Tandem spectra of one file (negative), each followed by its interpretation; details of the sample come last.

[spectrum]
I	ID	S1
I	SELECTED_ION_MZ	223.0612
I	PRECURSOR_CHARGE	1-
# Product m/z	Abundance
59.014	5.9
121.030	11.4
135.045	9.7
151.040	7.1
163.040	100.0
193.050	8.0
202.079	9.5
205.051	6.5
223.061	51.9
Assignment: Ion formula C11H11O5-; adduct and structure open. (p = 1.00).
Assigned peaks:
59.014 C2H3O2- (loss of C9H8O3)
121.030 C7H5O2- (loss of C4H6O3)
135.045 C8H7O2- (loss of C3H4O3)
151.040 C8H7O3- (loss of C3H4O2)
163.040 C9H7O3- (loss of C2H4O2)
193.050 C10H9O4- (loss of CH2O)
205.051 C11H9O4- (loss of H2O)
223.061 C11H11O5- precursor

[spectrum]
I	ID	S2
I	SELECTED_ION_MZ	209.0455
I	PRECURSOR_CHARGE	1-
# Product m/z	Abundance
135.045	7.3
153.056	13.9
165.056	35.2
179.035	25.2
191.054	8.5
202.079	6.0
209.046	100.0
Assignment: Ion formula C10H9O5-; adduct and structure open. (p = 1.00).
Assigned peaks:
135.045 C8H7O2- (loss of C2H2O3)
153.056 C8H9O3- (loss of C2O2)
165.056 C9H9O3- (loss of CO2)
179.035 C9H7O4- (loss of CH2O)
209.046 C10H9O5- precursor

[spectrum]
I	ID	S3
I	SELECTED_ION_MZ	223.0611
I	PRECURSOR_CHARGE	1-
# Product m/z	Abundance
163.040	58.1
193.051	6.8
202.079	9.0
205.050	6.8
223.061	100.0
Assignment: Ion formula C11H11O5-; adduct and structure open. (p = 1.00).
Assigned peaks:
163.040 C9H7O3- (loss of C2H4O2)
193.051 C10H9O4- (loss of CH2O)
205.050 C11H9O4- (loss of H2O)
223.061 C11H11O5- precursor

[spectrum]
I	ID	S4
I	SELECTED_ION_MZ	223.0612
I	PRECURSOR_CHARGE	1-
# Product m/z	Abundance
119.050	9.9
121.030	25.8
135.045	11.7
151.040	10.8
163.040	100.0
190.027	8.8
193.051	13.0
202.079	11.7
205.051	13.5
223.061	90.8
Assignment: Ion formula C11H11O5-; adduct and structure open. (p = 1.00).
Assigned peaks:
119.050 C8H7O- (loss of C3H4O4)
121.030 C7H5O2- (loss of C4H6O3)
135.045 C8H7O2- (loss of C3H4O3)
151.040 C8H7O3- (loss of C3H4O2)
163.040 C9H7O3- (loss of C2H4O2)
193.051 C10H9O4- (loss of CH2O)
205.051 C11H9O4- (loss of H2O)
223.061 C11H11O5- precursor

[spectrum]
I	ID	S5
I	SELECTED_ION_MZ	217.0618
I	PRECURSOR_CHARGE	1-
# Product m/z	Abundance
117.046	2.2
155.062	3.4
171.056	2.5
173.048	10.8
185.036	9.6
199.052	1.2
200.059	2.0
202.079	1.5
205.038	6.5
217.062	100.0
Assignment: Ion formula C11H9N2O3-; adduct and structure open. (p = 1.00).
Assigned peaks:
117.046 C7H5N2- (loss of C4H4O3)
155.062 C10H7N2- (loss of CH2O3)
171.056 C10H7N2O- (loss of CH2O2)
173.048 C10H7NO2-•
199.052 C11H7N2O2- (loss of H2O)
200.059 C11H8N2O2-•
217.062 C11H9N2O3- precursor

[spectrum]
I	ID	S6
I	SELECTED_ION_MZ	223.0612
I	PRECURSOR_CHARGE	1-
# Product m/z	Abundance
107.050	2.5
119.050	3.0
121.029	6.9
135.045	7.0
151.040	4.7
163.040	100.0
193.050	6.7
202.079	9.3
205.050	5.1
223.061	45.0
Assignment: Ion formula C11H11O5-; adduct and structure open. (p = 1.00).
Assigned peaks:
121.029 C7H5O2- (loss of C4H6O3)
135.045 C8H7O2- (loss of C3H4O3)
151.040 C8H7O3- (loss of C3H4O2)
163.040 C9H7O3- (loss of C2H4O2)
193.050 C10H9O4- (loss of CH2O)
205.050 C11H9O4- (loss of H2O)
223.061 C11H11O5- precursor

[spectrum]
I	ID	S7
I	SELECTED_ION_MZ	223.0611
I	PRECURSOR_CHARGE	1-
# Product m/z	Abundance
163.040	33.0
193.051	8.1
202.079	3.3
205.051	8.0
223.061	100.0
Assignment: Ion formula C11H11O5-; adduct and structure open. (p = 1.00).
Assigned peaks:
163.040 C9H7O3- (loss of C2H4O2)
193.051 C10H9O4- (loss of CH2O)
205.051 C11H9O4- (loss of H2O)
223.061 C11H11O5- precursor

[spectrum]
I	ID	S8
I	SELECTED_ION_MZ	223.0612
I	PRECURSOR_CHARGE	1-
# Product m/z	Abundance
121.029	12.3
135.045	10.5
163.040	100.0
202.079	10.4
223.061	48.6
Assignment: Ion formula C11H11O5-; adduct and structure open. (p = 1.00).
Assigned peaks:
121.029 C7H5O2- (loss of C4H6O3)
135.045 C8H7O2- (loss of C3H4O3)
163.040 C9H7O3- (loss of C2H4O2)
223.061 C11H11O5- precursor
